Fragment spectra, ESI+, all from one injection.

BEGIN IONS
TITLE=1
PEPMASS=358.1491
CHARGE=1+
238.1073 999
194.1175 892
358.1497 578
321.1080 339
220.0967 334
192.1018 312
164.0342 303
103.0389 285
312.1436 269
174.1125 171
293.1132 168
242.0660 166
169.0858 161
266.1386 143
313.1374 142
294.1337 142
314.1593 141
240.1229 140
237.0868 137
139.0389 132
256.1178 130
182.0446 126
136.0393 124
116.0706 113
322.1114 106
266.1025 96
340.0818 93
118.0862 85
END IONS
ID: Composition C16H24NO8+; not identified further. Confidence 1.00. RT = 2.3 min

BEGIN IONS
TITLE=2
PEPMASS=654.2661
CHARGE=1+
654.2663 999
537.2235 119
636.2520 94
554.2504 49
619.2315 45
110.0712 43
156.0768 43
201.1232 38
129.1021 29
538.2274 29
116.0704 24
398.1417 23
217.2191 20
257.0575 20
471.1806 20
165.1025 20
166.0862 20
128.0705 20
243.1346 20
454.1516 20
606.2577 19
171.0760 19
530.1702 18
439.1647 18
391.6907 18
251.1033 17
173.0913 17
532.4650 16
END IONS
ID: C35H34F2N7O4+ fits the precursor and fragments; [M+H]+ of C35H33F2N7O4. Structure not assigned. RT = 2.3 min

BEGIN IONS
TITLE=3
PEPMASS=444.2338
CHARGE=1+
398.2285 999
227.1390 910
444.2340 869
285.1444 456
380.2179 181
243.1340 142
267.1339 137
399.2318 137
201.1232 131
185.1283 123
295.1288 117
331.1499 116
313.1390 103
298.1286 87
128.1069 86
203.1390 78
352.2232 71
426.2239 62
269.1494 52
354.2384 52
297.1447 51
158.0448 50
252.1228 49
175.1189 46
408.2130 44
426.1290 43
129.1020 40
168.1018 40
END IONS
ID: Tentative composition C20H34N3O8+. Confidence 0.65. RT = 2.3 min

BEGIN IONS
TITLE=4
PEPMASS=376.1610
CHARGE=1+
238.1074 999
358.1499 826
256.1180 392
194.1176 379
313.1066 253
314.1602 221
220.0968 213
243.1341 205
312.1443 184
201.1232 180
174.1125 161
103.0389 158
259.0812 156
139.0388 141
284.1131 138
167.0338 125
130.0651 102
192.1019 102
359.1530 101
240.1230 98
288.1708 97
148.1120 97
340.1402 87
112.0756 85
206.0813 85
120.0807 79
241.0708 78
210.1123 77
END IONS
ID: Peaks explained: 358.1499 C16H24NO8+, 256.1180 C12H18NO5+, 238.1074 C12H16NO4+. C16H26NO9+; most likely C16H25NO9 as [M+H]+. No structure assigned. Likely class: Carboxylic acids and derivatives. Confidence 0.96. RT = 2.4 min

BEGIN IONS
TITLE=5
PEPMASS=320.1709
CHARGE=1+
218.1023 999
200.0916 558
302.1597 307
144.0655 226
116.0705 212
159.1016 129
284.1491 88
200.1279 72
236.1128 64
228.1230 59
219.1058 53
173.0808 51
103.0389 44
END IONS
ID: Fragments: 302.1597 C14H24NO6+, 218.1023 C9H16NO5+, 200.0916 C9H14NO4+. C14H26NO7+; most likely C14H25NO7 as [M+H]+. No structure assigned. Likely class: Carboxylic acids and derivatives. Confidence 0.89. RT = 2.4 min

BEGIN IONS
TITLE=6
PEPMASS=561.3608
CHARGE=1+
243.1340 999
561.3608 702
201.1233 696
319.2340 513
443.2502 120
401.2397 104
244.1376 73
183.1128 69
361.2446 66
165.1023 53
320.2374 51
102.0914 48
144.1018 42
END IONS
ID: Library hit: deferoxamine; C25H48N6O8; [M+H]+; CC(=O)N(O)CCCCCNC(=O)CCC(=O)N(O)CCCCCNC(=O)CCC(=O)N(O)CCCCCN. (Organic acids and derivatives > Carboxylic acids and derivatives). RT = 2.4 min

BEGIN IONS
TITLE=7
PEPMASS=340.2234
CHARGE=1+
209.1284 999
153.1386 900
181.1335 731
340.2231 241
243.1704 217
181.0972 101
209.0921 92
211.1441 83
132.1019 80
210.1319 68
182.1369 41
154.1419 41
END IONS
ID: C17H30N3O4+; most likely C17H29N3O4 as [M+H]+. No structure assigned. Confidence 0.98. RT = 2.4 min

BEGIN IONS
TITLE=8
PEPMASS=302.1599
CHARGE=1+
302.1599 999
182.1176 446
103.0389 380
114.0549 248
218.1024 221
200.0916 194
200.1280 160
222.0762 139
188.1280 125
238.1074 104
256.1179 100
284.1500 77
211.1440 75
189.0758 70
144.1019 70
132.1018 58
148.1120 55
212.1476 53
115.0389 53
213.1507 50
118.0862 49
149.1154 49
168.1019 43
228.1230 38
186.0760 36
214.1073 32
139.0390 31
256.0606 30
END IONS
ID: Assigned ions: 182.1176 C10H16NO2+, 114.0549 C5H8NO2+, 103.0389 C4H7O3+. Tentative composition C14H24NO6+. Confidence 0.76. RT = 2.5 min

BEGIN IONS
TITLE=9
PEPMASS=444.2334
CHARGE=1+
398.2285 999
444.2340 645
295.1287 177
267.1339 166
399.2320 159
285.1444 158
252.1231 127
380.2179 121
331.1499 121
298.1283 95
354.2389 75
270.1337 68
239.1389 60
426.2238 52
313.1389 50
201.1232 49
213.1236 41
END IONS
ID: C20H34N3O8+; most likely C20H33N3O8 as [M+H]+. No structure assigned. Likely class: Carboxylic acids and derivatives. Confidence 0.93. RT = 2.5 min

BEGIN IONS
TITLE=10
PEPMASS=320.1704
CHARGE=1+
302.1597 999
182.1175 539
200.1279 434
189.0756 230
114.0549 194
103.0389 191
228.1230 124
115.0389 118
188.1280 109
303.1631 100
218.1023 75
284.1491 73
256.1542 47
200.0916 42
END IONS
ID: C14H26NO7+; most likely C14H25NO7 as [M+H]+. No structure assigned. Likely class: Carboxylic acids and derivatives. Confidence 1.00. RT = 2.5 min

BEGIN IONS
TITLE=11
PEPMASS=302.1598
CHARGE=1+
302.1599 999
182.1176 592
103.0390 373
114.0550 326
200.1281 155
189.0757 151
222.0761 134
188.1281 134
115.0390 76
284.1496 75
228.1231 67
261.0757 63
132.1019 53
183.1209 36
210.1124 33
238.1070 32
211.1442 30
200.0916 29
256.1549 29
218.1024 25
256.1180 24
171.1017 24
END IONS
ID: Peaks explained: 222.0761 C11H12NO4+, 200.1281 C10H18NO3+, 189.0757 C8H13O5+, 182.1176 C10H16NO2+, 114.0550 C5H8NO2+, 103.0390 C4H7O3+. Tentative composition C14H24NO6+. Confidence 0.76. RT = 2.5 min

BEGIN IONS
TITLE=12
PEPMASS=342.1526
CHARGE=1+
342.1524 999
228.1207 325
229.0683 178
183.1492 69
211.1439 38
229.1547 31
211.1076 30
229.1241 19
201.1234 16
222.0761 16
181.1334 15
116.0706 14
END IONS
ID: C14H25NNaO7+; most likely C14H25NO7 as [M+Na]+. No structure assigned. Likely class: Carboxylic acids and derivatives. Another ion of the same compound would help confirm this. Confidence 0.93. RT = 2.6 min

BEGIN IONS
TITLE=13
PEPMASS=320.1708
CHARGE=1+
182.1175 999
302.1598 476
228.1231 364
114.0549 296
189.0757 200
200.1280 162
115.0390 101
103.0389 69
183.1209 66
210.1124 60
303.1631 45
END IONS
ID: C14H26NO7+; most likely C14H25NO7 as [M+H]+. No structure assigned. Likely class: Carboxylic acids and derivatives. Confidence 1.00. RT = 2.6 min

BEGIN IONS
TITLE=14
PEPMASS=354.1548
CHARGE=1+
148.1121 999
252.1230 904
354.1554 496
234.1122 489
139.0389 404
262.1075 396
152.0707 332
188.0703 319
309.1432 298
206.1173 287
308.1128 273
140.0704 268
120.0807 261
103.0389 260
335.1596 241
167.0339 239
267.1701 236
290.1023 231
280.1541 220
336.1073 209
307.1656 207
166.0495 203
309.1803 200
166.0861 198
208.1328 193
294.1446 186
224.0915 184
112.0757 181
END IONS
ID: Composition C17H24NO7+; not identified further. Confidence 0.99. RT = 2.6 min

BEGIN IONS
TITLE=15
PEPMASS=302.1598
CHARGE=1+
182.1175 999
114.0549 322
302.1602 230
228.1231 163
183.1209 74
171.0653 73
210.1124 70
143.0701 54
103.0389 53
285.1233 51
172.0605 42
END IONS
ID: Composition C14H24NO6+; not identified further. Confidence 0.99. RT = 2.6 min

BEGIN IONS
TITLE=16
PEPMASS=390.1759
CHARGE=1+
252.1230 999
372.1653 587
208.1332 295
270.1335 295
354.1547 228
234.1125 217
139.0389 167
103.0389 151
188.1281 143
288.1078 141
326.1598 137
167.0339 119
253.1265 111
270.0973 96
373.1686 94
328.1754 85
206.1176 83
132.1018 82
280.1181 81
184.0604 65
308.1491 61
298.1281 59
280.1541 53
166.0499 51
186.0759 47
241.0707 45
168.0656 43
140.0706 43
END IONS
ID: Fragments: 372.1653 C17H26NO8+, 354.1547 C17H24NO7+, 270.1335 C13H20NO5+, 252.1230 C13H18NO4+, 208.1332 C12H18NO2+, 139.0389 C7H7O3+. Composition C17H28NO9+; not identified further. Likely class: Carboxylic acids and derivatives. Confidence 0.99. RT = 2.6 min

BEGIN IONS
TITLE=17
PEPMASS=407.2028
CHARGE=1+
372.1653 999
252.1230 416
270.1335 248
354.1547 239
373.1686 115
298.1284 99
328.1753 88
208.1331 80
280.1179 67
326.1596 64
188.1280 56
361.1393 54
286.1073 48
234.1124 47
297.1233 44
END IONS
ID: Composition C17H31N2O9+; not identified further. Another ion of the same compound would help confirm this. Confidence 0.91. RT = 2.7 min

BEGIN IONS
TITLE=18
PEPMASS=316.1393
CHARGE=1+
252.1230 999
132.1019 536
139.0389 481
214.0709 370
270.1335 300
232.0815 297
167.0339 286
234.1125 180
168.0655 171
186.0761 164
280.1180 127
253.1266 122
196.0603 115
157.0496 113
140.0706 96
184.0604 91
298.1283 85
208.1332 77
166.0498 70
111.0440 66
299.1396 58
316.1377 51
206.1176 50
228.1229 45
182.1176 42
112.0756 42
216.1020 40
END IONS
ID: Fragment formulas: 252.1230 C13H18NO4+, 132.1019 C6H14NO2+. C14H22NO7+; most likely C14H21NO7 as [M+H]+. No structure assigned. Likely class: Carboxylic acids and derivatives. Confidence 0.98. RT = 2.7 min

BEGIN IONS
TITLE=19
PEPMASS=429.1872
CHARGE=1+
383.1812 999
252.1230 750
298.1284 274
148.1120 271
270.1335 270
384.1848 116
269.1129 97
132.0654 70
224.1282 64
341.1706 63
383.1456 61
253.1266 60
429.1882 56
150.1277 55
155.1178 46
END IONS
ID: Best formula C19H28N2O9 as [M+H]+; not identified further. RT = 2.7 min

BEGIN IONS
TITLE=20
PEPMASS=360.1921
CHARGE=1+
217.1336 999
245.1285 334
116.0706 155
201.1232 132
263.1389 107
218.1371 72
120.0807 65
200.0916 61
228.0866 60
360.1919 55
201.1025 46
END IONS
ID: C19H26N3O4+; most likely C19H25N3O4 as [M+H]+. No structure assigned. Likely class: Polypeptides. Confidence 0.93. RT = 2.7 min.
Chance of each structure for C19H25N3O4 [M+H]+: Pro-Phe-Pro, O=C(NC(Cc1ccccc1)C(=O)N1CCCC1C(=O)O)C1CCCN1, p=46% | Phe-Pro-Pro, NC(Cc1ccccc1)C(=O)N1CCCC1C(=O)N1CCCC1C(=O)O, p=19% | none of these, p=35%

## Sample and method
Species: Actinobacteria bacterium OV320
MS platform: Q Exactive
Medium: R2A
Method: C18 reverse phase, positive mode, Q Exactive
Material: culture supernatant
Extract: methanol-water (1:1)
Strain: Actinobacteria bacterium OV320
Study: Populus trees 153 microbial isolates
Keywords: Populus tree, Plant-microbiome
Repository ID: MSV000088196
